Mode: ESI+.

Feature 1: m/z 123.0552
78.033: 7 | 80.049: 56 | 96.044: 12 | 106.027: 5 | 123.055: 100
[M+H]+ of C6H6N2O: Nicotinamide, NC(=O)c1cccnc1. It comes off at 112 s.
Candidates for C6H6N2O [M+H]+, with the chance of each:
- Nicotinamide, NC(=O)c1cccnc1 (0.91)
- not listed (0.09)

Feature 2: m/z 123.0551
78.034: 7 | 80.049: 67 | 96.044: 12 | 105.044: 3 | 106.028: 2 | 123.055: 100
[M+H]+ of C6H6N2O: Nicotinamide, NC(=O)c1cccnc1. It comes off at 112 s.
Candidates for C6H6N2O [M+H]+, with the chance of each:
- Nicotinamide, NC(=O)c1cccnc1 (0.90)
- not listed (0.10)

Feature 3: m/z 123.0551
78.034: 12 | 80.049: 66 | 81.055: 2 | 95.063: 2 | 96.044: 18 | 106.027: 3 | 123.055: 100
[M+H]+ of C6H6N2O: Nicotinamide, NC(=O)c1cccnc1. It comes off at 113 s.
Candidates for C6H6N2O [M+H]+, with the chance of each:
- Nicotinamide, NC(=O)c1cccnc1 (0.91)
- not listed (0.09)

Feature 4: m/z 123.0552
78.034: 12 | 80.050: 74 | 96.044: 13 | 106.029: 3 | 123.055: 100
[M+H]+ of C6H6N2O: Nicotinamide, NC(=O)c1cccnc1. It comes off at 114 s.
Candidates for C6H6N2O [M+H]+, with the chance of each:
- Nicotinamide, NC(=O)c1cccnc1 (0.91)
- not listed (0.09)

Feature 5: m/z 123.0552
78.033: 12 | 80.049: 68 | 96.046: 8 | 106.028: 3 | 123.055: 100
[M+H]+ of C6H6N2O: Nicotinamide, NC(=O)c1cccnc1. It comes off at 115 s.
Candidates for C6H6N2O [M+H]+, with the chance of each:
- Nicotinamide, NC(=O)c1cccnc1 (0.90)
- not listed (0.10)

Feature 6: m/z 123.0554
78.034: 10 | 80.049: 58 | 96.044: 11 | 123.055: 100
[M+H]+ of C6H6N2O: Nicotinamide, NC(=O)c1cccnc1. It comes off at 117 s.
Candidates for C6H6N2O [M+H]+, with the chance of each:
- Nicotinamide, NC(=O)c1cccnc1 (0.91)
- not listed (0.09)

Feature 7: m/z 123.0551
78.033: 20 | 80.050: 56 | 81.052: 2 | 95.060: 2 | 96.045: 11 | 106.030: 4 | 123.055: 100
[M+H]+ of C6H6N2O: Nicotinamide, NC(=O)c1cccnc1. Likely class: Pyridines and derivatives. It comes off at 120 s.
Candidates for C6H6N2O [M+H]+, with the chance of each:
- Nicotinamide, NC(=O)c1cccnc1 (0.91)
- not listed (0.09)

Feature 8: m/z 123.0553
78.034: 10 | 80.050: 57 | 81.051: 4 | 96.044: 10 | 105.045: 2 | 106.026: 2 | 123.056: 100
[M+H]+ of C6H6N2O: Nicotinamide, NC(=O)c1cccnc1. It comes off at 124 s.
Candidates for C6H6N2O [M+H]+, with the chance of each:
- Nicotinamide, NC(=O)c1cccnc1 (0.91)
- not listed (0.09)

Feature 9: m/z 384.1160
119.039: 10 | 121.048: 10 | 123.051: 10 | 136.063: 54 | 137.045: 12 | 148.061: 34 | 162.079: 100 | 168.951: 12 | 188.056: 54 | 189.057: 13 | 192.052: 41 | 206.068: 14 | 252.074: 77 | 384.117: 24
Tentative: S-N6-succinyladenosine (C14H17N5O8, [M+H]+), O=C(O)CC(Nc1ncnc2c1ncn2C1OC(CO)C(O)C1O)C(=O)O, or a close isomer. It comes off at 126 s.

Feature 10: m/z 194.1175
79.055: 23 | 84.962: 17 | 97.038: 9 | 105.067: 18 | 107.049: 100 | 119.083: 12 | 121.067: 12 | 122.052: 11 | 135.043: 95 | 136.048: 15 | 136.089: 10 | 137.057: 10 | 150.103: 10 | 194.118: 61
Ion formula C11H16NO2+; adduct and structure open. It comes off at 128 s.

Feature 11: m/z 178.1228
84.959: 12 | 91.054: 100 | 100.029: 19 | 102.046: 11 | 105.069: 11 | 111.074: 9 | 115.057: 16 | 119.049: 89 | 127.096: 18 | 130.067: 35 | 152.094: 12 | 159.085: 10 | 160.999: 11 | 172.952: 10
Ion formula C11H16NO+; adduct and structure open. It comes off at 134 s.

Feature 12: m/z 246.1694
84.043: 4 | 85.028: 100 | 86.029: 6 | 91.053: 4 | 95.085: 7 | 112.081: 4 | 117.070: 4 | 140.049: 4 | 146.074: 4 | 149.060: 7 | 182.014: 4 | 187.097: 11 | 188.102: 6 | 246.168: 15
Ion formula C12H24NO4+; adduct and structure open. It comes off at 136 s.

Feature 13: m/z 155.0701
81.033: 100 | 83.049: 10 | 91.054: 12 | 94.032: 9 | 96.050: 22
Likely formula C8H10O3 ([M+H]+, ion C8H11O3+). It comes off at 137 s.
Candidates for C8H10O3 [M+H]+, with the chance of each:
- Furfuryl propionate, CCC(=O)OCc1ccco1 (0.37)
- 3-(furan-2-ylmethoxy)propanal, O=CCCOCc1ccco1 (0.03)
- not listed (0.60)

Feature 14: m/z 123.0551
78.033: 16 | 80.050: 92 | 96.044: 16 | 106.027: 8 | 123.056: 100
[M+H]+ of C6H6N2O: Nicotinamide, NC(=O)c1cccnc1. It comes off at 144 s.
Candidates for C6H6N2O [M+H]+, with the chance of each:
- Nicotinamide, NC(=O)c1cccnc1 (0.91)
- not listed (0.09)

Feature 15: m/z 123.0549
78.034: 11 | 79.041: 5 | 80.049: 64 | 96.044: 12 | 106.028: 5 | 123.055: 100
Ion formula C6H7N2O+; adduct and structure open. Likely class: Pyridines and derivatives. It comes off at 145 s.

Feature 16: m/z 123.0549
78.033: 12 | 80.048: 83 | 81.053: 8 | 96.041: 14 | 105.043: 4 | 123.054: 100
[M+H]+ of C6H6N2O: Nicotinamide, NC(=O)c1cccnc1. It comes off at 146 s.
Candidates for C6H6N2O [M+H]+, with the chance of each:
- Nicotinamide, NC(=O)c1cccnc1 (0.91)
- not listed (0.09)

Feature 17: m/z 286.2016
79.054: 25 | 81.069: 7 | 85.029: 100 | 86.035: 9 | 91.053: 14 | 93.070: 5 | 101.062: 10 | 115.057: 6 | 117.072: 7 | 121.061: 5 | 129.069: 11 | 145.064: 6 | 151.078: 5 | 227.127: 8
acylcarnitine; CAR 8:1; C15H27NO4; [M+H]+. The chain is known only by its carbons and double bonds. It comes off at 150 s.

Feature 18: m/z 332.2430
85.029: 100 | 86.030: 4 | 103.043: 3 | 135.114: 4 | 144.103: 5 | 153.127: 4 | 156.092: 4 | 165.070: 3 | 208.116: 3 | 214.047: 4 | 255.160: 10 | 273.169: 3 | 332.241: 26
[M+H]+ of CAR 10:0;O, C17H33NO5 (rule-based lipid annotation). It comes off at 156 s.

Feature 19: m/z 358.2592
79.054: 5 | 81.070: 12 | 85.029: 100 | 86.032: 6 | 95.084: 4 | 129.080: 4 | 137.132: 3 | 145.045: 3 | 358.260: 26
Lipid: CAR 12:1;O (C19H35NO5, [M+H]+). It comes off at 159 s.

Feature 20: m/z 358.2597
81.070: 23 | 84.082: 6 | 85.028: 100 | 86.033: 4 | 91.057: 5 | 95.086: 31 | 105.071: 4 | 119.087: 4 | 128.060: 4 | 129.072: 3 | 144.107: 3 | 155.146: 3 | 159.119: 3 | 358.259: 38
Ion formula C19H36NO5+; adduct and structure open. It comes off at 160 s.

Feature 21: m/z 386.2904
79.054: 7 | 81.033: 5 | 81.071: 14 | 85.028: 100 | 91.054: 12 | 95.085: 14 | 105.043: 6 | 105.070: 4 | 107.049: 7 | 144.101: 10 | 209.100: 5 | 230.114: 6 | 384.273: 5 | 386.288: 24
Fragments are those of a acylcarnitine. Mass fits CAR 14:1;O, C21H39NO5, as [M+H]+. Only the carbons, unsaturation and extra oxygens of the chain are known. It comes off at 169 s.

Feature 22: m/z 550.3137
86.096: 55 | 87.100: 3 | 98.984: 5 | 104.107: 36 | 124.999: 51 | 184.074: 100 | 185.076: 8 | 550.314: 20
Ion formula C26H49NO9P+; adduct and structure open. Likely class: Glycerophospholipids. It comes off at 171 s.

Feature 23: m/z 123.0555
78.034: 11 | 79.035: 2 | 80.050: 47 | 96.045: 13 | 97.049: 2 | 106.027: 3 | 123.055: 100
Ion formula C6H7N2O+; adduct and structure open. It comes off at 172 s.

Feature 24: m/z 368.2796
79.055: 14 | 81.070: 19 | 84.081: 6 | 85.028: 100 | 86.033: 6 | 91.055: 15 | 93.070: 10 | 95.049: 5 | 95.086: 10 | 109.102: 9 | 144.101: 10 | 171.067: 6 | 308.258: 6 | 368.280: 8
Ion formula C21H38NO4+; adduct and structure open. It comes off at 172 s.

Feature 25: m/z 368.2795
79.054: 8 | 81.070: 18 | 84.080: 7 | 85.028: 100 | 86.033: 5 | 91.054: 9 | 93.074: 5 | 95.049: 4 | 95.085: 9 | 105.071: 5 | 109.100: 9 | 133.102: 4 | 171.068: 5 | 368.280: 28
Ion formula C21H38NO4+; adduct and structure open. Likely class: Fatty Acyls. It comes off at 173 s.

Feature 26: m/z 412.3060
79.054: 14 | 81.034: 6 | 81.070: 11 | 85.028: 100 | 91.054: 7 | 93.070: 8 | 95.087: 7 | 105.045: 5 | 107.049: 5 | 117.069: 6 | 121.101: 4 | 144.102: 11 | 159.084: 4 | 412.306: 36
Level 3: CAR 16:2;O | C23H41NO5 | [M+H]+. It comes off at 174 s.

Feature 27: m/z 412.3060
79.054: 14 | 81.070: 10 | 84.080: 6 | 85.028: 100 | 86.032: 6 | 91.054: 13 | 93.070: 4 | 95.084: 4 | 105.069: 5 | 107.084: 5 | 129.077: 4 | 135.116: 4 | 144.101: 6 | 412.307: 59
CAR 16:2;O, C23H41NO5, [M+H]+; acylcarnitine by its class-specific fragments. It comes off at 175 s.

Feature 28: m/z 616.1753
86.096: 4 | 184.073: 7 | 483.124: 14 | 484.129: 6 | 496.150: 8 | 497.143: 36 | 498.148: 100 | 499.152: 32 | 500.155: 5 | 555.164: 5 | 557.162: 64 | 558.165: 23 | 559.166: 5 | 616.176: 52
Unassigned. It comes off at 178 s.

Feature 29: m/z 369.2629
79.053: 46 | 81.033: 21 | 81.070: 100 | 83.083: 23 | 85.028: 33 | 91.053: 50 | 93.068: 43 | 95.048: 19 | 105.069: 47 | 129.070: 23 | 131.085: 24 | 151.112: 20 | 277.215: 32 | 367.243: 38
Ion formula C21H37O5+; adduct and structure open. It comes off at 181 s.

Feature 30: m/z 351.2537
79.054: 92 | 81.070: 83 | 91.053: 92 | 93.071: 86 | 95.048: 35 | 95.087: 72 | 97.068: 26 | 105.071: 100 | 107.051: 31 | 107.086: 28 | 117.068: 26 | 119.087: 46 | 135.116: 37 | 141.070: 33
Ion formula C21H35O4+; adduct and structure open. It comes off at 184 s.

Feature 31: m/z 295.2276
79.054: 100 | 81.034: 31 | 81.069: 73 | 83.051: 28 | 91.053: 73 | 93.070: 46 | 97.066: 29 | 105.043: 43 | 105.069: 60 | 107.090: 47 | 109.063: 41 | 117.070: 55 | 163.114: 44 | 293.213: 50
Ion formula C18H31O3+; adduct and structure open. It comes off at 186 s.

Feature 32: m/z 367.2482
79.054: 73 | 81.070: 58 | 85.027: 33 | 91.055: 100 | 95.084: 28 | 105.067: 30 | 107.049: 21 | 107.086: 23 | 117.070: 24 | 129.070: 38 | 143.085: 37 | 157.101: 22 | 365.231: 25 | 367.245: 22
Ion formula C21H35O5+; adduct and structure open. It comes off at 186 s.

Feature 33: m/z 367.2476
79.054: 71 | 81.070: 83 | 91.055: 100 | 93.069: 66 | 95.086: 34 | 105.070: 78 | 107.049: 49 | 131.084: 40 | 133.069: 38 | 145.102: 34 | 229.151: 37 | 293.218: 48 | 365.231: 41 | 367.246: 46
Ion formula C21H35O5+; adduct and structure open. It comes off at 187 s.

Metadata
Species: Mus musculus
Mass spectrometer: maXis
Material: heart tissue
Health: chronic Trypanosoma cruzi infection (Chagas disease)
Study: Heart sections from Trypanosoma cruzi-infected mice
